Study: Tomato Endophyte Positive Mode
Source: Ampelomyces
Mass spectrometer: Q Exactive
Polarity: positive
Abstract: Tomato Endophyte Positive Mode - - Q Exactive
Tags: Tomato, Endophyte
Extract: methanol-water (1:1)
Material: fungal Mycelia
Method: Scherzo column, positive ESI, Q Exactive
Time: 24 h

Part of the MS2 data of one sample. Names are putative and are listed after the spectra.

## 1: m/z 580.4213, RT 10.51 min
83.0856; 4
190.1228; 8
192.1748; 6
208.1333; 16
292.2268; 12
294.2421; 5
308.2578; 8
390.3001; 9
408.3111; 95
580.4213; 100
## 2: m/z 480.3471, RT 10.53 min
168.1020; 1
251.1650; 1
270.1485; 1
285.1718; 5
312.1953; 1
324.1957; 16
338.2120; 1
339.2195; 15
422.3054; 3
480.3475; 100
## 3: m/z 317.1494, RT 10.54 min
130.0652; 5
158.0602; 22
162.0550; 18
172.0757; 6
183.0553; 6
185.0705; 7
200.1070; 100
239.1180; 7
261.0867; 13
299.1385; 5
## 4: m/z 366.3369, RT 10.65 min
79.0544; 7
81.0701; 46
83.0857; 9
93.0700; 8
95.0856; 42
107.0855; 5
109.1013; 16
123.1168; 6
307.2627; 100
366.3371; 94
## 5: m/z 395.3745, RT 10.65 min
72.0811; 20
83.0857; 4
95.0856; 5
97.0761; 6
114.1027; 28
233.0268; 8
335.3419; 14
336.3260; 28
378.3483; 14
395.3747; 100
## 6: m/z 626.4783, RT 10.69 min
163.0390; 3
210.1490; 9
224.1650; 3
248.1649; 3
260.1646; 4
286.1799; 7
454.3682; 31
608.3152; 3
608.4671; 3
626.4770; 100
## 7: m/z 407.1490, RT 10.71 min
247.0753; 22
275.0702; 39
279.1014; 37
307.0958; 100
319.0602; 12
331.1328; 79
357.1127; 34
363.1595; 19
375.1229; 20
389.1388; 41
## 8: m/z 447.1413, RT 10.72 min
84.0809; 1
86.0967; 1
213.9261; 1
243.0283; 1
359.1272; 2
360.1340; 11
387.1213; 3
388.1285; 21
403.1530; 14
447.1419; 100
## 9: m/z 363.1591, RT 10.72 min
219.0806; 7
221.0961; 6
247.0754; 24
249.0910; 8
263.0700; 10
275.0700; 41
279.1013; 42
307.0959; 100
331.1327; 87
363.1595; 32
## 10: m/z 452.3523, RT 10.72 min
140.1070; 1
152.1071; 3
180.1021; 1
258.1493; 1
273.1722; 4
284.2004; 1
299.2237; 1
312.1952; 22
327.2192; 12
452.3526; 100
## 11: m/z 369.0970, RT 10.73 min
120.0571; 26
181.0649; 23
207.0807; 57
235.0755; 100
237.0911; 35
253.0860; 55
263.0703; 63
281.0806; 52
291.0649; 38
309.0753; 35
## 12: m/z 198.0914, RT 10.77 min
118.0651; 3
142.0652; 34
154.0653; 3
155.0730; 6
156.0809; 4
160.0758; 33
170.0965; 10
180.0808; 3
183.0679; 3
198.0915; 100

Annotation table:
1 (580.4213): Formula only (level 4): C33H57NO7, [M+H]+.
Peaks:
  83.0856 = C6H11+
  190.1228 = C12H16NO+
  192.1748 = C13H22N+
  208.1333 = C12H18NO2+
  292.2268 = C18H30NO2+
  294.2421 = C18H32NO2+
  308.2578 = C19H34NO2+
  390.3001 = C24H40NO3+
  408.3111 = C24H42NO4+
  580.4213 = C33H58NO7+ (precursor)
2 (480.3471): Best formula C31H45NO3 as [M+H]+; not identified further.
Peaks:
  168.1020 = C9H14NO2+
  251.1650 = C15H23O3+
  270.1485 = C17H20NO2+
  285.1718 = C18H23NO2+•
  312.1953 = C20H26NO2+
  324.1957 = C21H26NO2+
  338.2120 = C22H28NO2+
  339.2195 = C22H29NO2+•
  422.3054 = C28H40NO2+ (C3H6O lost)
  480.3475 = C31H46NO3+ (precursor)
3 (317.1494): Ion C17H21N2O4+, likely [M+H]+ of C17H20N2O4; structure open. (p = 0.96).
Peaks:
  130.0652 = C9H8N+
  158.0602 = C10H8NO+
  162.0550 = C9H8NO2+
  172.0757 = C11H10NO+
  183.0553 = C11H7N2O+
  185.0705 = C11H9N2O+
  200.1070 = C13H14NO+
  239.1180 = C15H15N2O+ (C2H6O3 lost)
  261.0867 = C13H13N2O4+ (C4H8 lost)
  299.1385 = C17H19N2O3+ (H2O lost)
4 (366.3369): Composition C23H44NO2+; not identified further. (p = 1.00).
Peaks:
  79.0544 = C6H7+
  81.0701 = C6H9+
  83.0857 = C6H11+
  93.0700 = C7H9+
  95.0856 = C7H11+
  107.0855 = C8H11+
  109.1013 = C8H13+
  123.1168 = C9H15+
  307.2627 = C20H35O2+ (C3H9N lost)
  366.3371 = C23H44NO2+ (precursor)
5 (395.3745): Ion C23H47N4O+, likely [M+H]+ of C23H46N4O; structure open. Class: Fatty Acyls. (p = 0.95).
Peaks:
  72.0811 = C4H10N+
  83.0857 = C6H11+
  95.0856 = C7H11+
  97.0761 = C5H9N2+
  114.1027 = C5H12N3+
  335.3419 = C22H43N2+ (CH4N2O lost)
  336.3260 = C22H42NO+ (CH5N3 lost)
  378.3483 = C23H44N3O+ (NH3 lost)
  395.3747 = C23H47N4O+ (precursor)
6 (626.4783): Ion formula probably C39H64NO5+. (p = 0.89).
Peaks:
  163.0390 = C9H7O3+
  210.1490 = C12H20NO2+
  224.1650 = C13H22NO2+
  248.1649 = C15H22NO2+
  260.1646 = C16H22NO2+
  286.1799 = C18H24NO2+
  454.3682 = C30H48NO2+
  608.4671 = C39H62NO4+ (H2O lost)
  626.4770 = C39H64NO5+ (precursor)
7 (407.1490): Ion C24H23O6+, likely [M+H]+ of C24H22O6; structure open. (p = 0.83).
Peaks:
  247.0753 = C17H11O2+
  275.0702 = C18H11O3+
  279.1014 = C18H15O3+
  307.0958 = C19H15O4+
  319.0602 = C19H11O5+ (C5H12O lost)
  331.1328 = C22H19O3+ (C2H4O3 lost)
  357.1127 = C23H17O4+ (CH6O2 lost)
  363.1595 = C23H23O4+ (CO2 lost)
  375.1229 = C23H19O5+ (CH4O lost)
  389.1388 = C24H21O5+ (H2O lost)
Structure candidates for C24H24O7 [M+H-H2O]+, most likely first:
  Butyrolactone I, COC(=O)C1(Cc2ccc(O)c(CC=C(C)C)c2)OC(=O)C(O)=C1c1ccc(O)cc1, p=12%
  not listed, p=88%
8 (447.1413): Ion C24H24NaO7+, likely [M+Na]+ of C24H24O7; structure open.
Peaks:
  243.0283 = C13H7O5+
  360.1340 = C21H21NaO4+•
  387.1213 = C22H20NaO5+ (C2H4O2 lost)
  388.1285 = C22H21NaO5+•
  403.1530 = C23H24NaO5+ (CO2 lost)
  447.1419 = C24H24NaO7+ (precursor)
Structure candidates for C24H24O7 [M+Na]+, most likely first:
  Butyrolactone I, COC(=O)C1(Cc2ccc(O)c(CC=C(C)C)c2)OC(=O)C(O)=C1c1ccc(O)cc1, p=12%
  not listed, p=88%
9 (363.1591): Level 3: related to the [M+H-H2O]+ ion of Butyrolactone I, COC(=O)C1(Cc2ccc(O)c(CC=C(C)C)c2)OC(=O)C(O)=C1c1ccc(O)cc1, with -CO2 (-43.9898 Da). That gives C23H23O4+. The formula is firmer than the structure. Possibly an in-source product of 7.
Peaks:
  219.0806 = C16H11O+
  221.0961 = C16H13O+
  247.0754 = C17H11O2+
  249.0910 = C17H13O2+
  263.0700 = C17H11O3+
  275.0700 = C18H11O3+ (C5H12O lost)
  279.1013 = C18H15O3+ (C5H8O lost)
  307.0959 = C19H15O4+ (C4H8 lost)
  331.1327 = C22H19O3+ (CH4O lost)
  363.1595 = C23H23O4+ (precursor)
10 (452.3523): The ion is best explained as C30H46NO2+.
Peaks:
  152.1071 = C9H14NO+
  273.1722 = C17H23NO2+•
  284.2004 = C19H26NO+
  312.1952 = C20H26NO2+
  327.2192 = C21H29NO2+•
  452.3526 = C30H46NO2+ (precursor)
11 (369.0970): Composition C20H17O7+; not identified further.
Peaks:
  120.0571 = C8H8O+•
  181.0649 = C13H9O+
  207.0807 = C15H11O+
  235.0755 = C16H11O2+
  237.0911 = C16H13O2+
  253.0860 = C16H13O3+
  263.0703 = C17H11O3+
  281.0806 = C17H13O4+ (C3H4O3 lost)
  291.0649 = C18H11O4+ (C2H6O3 lost)
  309.0753 = C18H13O5+ (C2H4O2 lost)
12 (198.0914): Ion C13H12NO+, likely [M+H]+ of C13H11NO; structure open. Class: Quinolines and derivatives. (p = 0.81).
Peaks:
  118.0651 = C8H8N+ (C5H4O lost)
  142.0652 = C10H8N+ (C3H4O lost)
  154.0653 = C11H8N+ (C2H4O lost)
  155.0730 = C11H9N+•
  156.0809 = C11H10N+ (C2H2O lost)
  160.0758 = C10H10NO+ (C3H2 lost)
  170.0965 = C12H12N+ (CO lost)
  180.0808 = C13H10N+ (H2O lost)
  198.0915 = C13H12NO+ (precursor)
